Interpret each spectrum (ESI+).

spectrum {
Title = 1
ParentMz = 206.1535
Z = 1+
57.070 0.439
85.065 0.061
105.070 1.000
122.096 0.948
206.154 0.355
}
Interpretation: Main product ions: 122.096 C8H12N+, 105.070 C8H9+. C13H20NO+; most likely C13H19NO as [M+H]+. No structure assigned. Observed at 492 s.
Possible structures for C13H19NO [M+H]+ (probability): 19% N-(2-phenylethyl)pentanamide, CCCCC(=O)NCCc1ccccc1 | 19% 3-methyl-n-(2-phenylethyl)butanamide, CC(C)CC(=O)NCCc1ccccc1 | 3% 2-Methylbutyric acid 2-phenylethylamide, CCC(C)C(=O)NCCc1ccccc1 | 59% not listed

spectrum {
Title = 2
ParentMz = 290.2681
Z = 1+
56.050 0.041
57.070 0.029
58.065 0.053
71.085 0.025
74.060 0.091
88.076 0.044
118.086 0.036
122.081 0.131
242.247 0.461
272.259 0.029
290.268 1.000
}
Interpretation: Peaks explained: 242.247 C15H32NO+, 122.081 C4H12NO3+, 74.060 C3H8NO+, 58.065 C3H8N+. C16H36NO3+; most likely C16H35NO3 as [M+H]+. No structure assigned. Observed at 510 s.
Possible structures for C16H35NO3 [M+H]+ (probability): 49% N,N-bis(2-hydroxyethyl)dodecan-1-amine oxide, CCCCCCCCCCCC[N+]([O-])(CCO)CCO | 51% not listed

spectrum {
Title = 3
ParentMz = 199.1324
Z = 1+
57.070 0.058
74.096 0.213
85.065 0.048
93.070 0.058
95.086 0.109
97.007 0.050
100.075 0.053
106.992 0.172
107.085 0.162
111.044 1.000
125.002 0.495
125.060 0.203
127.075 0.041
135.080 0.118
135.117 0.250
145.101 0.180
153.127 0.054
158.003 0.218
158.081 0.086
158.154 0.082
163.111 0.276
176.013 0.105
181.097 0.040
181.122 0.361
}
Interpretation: Main product ions: 181.122 C11H17O2+, 163.111 C11H15O+, 145.101 C11H13+, 135.117 C10H15+, 125.060 C7H9O2+, 111.044 C6H7O2+. C11H19O3+; most likely C11H18O3 as [M+H]+. No structure assigned. Observed at 513 s.

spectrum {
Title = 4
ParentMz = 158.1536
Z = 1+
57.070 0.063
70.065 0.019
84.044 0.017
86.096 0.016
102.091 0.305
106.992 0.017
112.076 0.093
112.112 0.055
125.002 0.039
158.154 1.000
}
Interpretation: Fragments: 112.112 C7H14N+, 102.091 C5H12NO+, 86.096 C5H12N+, 70.065 C4H8N+, 57.070 C4H9+. C9H20NO+; most likely C9H19NO as [M+H]+. No structure assigned. Observed at 515 s.
Possible structures for C9H19NO [M+H]+ (probability): 12% N,N-dibutylformamide, CCCCN(C=O)CCCC | 4% N-(2-methylpropyl)pentanamide, CCCCC(=O)NCC(C)C | 84% not listed

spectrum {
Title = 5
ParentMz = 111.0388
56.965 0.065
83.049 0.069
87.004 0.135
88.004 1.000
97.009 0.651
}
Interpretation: Not annotated. Observed at 516 s.

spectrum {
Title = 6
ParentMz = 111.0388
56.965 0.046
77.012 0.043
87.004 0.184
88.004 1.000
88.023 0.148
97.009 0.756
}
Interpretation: Unknown. Observed at 522 s.

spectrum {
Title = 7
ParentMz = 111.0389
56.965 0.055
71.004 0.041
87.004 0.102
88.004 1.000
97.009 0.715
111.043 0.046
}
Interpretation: Not annotated. Observed at 532 s.

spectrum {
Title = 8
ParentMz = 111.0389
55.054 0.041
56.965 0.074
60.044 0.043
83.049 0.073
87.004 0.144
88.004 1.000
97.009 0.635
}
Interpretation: No annotation. Observed at 542 s.

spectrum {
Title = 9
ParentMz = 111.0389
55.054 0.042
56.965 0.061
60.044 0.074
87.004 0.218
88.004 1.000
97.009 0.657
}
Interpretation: No annotation. Observed at 548 s.

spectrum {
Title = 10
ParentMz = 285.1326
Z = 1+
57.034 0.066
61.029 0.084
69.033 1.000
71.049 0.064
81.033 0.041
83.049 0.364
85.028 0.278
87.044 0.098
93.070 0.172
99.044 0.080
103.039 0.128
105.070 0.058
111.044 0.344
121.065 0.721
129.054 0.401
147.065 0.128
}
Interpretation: Assigned ions: 129.054 C6H9O3+, 121.065 C8H9O+, 111.044 C6H7O2+, 85.028 C4H5O2+, 83.049 C5H7O+, 69.033 C4H5O+. C14H21O6+; most likely C14H20O6 as [M+H]+. No structure assigned. Observed at 552 s.
Possible structures for C14H20O6 [M+H]+ (probability): 11% Cc1ccc(C2OCC(O)C(C(O)C(O)CO)O2)cc1 | 9% Cc1ccc(C2OC(CO)C(O)C(C(O)CO)O2)cc1 | 6% OCC(O)C1OCc2ccccc2COC1C(O)CO | 74% not listed

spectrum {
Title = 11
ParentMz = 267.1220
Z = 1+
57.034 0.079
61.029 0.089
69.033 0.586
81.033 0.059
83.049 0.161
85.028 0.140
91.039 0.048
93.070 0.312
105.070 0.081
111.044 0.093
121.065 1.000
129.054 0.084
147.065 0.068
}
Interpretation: Main product ions: 121.065 C8H9O+, 93.070 C7H9+, 69.033 C4H5O+. Composition C14H19O5+; not identified further. Observed at 553 s.
Possible structures for C14H20O6 [M+H-H2O]+ (probability): 6% Cc1ccc(C2OC(CO)C(O)C(C(O)CO)O2)cc1 | 6% Cc1ccc(C2OCC(O)C(C(O)C(O)CO)O2)cc1 | 88% not listed

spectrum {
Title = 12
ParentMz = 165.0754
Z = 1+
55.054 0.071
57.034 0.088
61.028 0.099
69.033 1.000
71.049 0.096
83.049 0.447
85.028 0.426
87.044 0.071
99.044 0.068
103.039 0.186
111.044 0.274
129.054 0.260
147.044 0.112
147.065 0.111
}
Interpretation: Main product ions: 129.054 C6H9O3+, 111.044 C6H7O2+, 103.039 C4H7O3+, 85.028 C4H5O2+, 83.049 C5H7O+, 69.033 C4H5O+. Composition C6H13O5+; not identified further. Observed at 553 s.

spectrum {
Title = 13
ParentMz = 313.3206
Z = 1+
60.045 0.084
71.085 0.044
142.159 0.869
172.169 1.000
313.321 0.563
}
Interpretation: Fragment formulas: 172.169 C10H22NO+, 142.159 C9H20N+, 71.085 C5H11+, 60.045 C2H6NO+. C19H41N2O+; most likely C19H40N2O as [M+H]+. No structure assigned. Observed at 556 s.
Possible structures for C19H40N2O [M+H]+ (probability): 10% CCCCCCCCNCCC(=O)NCCCCCCCC (in silico) | 90% not listed

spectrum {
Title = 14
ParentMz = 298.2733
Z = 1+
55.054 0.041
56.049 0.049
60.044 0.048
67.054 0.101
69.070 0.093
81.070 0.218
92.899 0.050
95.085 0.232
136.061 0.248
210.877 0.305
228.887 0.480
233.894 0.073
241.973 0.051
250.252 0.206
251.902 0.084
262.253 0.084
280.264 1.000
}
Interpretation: Fragments: 280.264 C18H34NO+, 250.252 C17H32N+, 95.085 C7H11+, 81.070 C6H9+, 69.070 C5H9+, 67.054 C5H7+. Composition C18H36NO2+; not identified further. Observed at 559 s.

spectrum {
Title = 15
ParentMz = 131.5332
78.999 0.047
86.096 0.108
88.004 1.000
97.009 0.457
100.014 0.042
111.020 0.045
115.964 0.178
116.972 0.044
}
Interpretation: Not annotated. Observed at 562 s.

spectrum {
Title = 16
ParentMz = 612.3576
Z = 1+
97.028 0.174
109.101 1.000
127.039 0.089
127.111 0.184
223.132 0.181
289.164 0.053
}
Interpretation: C28H54NO13+; most likely C28H50O13 as [M+NH4]+. No structure assigned. Observed at 579 s.
Possible structures for C28H50O13 [M+NH4]+ (probability): 7% CCCCCCCC(=O)OCC1OC(OC2(COC(=O)CCCCCCC)OC(CO)C(O)C2O)C(O)C(O)C1O | 7% CCCCCCCC(=O)OCC1OC(OC2(CO)OC(COC(=O)CCCCCCC)C(O)C2O)C(O)C(O)C1O | 5% CC(C)CCCCC(=O)OCC1OC(OC2(COC(=O)CCCCC(C)C)OC(CO)C(O)C2O)C(O)C(O)C1O (in silico) | 5% CCCCCCCC(=O)OCC1OC(OC2(CO)OC(CO)C(O)C2OC(=O)CCCCCCC)C(O)C(O)C1O | 4% CC(C)CCCCC(=O)OCC1OC(OC2(CO)OC(COC(=O)CCCCC(C)C)C(O)C2O)C(O)C(O)C1O (in silico) | 72% not listed

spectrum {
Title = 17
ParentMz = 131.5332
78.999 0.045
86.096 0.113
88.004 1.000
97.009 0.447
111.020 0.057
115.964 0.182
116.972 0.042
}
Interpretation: Not annotated. Observed at 585 s.

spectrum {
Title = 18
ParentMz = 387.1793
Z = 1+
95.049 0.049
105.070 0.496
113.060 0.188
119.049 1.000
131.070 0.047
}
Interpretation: Fragments: 131.070 C6H11O3+, 119.049 C8H7O+, 113.060 C6H9O2+, 105.070 C8H9+, 95.049 C6H7O+. Composition C22H27O6+; not identified further. Observed at 591 s.

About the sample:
Species: Nicotiana benthamiana
Instrument: Q Exactive
Preparation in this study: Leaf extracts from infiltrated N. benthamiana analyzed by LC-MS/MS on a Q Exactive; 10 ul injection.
This injection: material: leaf; treatment: no labeled substrate; genotype: expressing PmSPS1
Project: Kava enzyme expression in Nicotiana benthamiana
